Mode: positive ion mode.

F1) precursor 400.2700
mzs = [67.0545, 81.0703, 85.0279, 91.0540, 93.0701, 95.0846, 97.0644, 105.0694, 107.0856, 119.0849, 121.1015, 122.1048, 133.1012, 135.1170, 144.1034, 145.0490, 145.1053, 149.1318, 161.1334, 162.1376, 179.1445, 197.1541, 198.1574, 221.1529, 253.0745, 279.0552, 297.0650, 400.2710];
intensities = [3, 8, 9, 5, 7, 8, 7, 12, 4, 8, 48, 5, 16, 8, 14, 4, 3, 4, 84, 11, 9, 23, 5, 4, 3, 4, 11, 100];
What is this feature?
The ion is C21H38NO6+. Confidence 0.99. RT = 237 s.
Annotated peaks: 400.2710 = C21H38NO6+ precursor; 221.1529 = C14H21O2+; 197.1541 = C12H21O2+; 161.1334 = C12H17+; 149.1318 = C11H17+; 145.0490 = C6H9O4+; 135.1170 = C10H15+; 133.1012 = C10H13+; 121.1015 = C9H13+; 119.0849 = C9H11+; 107.0856 = C8H11+; 105.0694 = C8H9+; 97.0644 = C6H9O+; 93.0701 = C7H9+; 91.0540 = C7H7+; 85.0279 = C4H5O2+; 81.0703 = C6H9+

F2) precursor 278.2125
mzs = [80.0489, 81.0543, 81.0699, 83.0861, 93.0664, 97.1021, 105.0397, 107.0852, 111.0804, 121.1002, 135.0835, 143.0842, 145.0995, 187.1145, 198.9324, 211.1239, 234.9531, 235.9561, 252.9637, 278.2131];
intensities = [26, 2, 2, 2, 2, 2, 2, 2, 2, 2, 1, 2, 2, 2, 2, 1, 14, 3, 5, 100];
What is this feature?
The ion is C17H28NO2+. Confidence 0.92. RT = 240 s.
Annotated peaks: 278.2131 = C17H28NO2+ precursor; 111.0804 = C7H11O+; 107.0852 = C8H11+; 97.1021 = C7H13+; 83.0861 = C6H11+; 81.0699 = C6H9+; 80.0489 = C5H6N+

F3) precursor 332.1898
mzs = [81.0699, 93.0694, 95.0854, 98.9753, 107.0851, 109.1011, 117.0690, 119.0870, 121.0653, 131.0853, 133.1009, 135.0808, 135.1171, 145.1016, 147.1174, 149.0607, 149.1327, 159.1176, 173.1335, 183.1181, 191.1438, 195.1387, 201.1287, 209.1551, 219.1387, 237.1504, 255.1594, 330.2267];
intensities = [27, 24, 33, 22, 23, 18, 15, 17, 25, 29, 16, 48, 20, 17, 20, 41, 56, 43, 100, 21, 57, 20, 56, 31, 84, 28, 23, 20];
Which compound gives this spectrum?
The ion is C16H30NO4S+. Confidence 0.90. RT = 243 s.
Annotated peaks: 255.1594 = C14H23O4+ (loss of C2H7NS); 219.1387 = C14H19O2+; 195.1387 = C12H19O2+; 191.1438 = C13H19O+; 173.1335 = C13H17+; 159.1176 = C12H15+; 149.1327 = C11H17+; 149.0607 = C9H9O2+; 147.1174 = C11H15+; 145.1016 = C11H13+; 135.1171 = C10H15+; 135.0808 = C9H11O+; 133.1009 = C10H13+; 131.0853 = C10H11+; 121.0653 = C8H9O+; 109.1011 = C8H13+; 107.0851 = C8H11+; 98.9753 = H3O4S+; 95.0854 = C7H11+; 93.0694 = C7H9+; 81.0699 = C6H9+

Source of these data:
Sample origin: Homo sapiens
Mass spectrometer: impact
Study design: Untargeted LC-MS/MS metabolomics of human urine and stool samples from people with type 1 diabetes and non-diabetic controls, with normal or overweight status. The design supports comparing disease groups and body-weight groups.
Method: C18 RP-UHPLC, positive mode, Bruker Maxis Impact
Clinical group: type 1 diabetes
Material: Urine
Study: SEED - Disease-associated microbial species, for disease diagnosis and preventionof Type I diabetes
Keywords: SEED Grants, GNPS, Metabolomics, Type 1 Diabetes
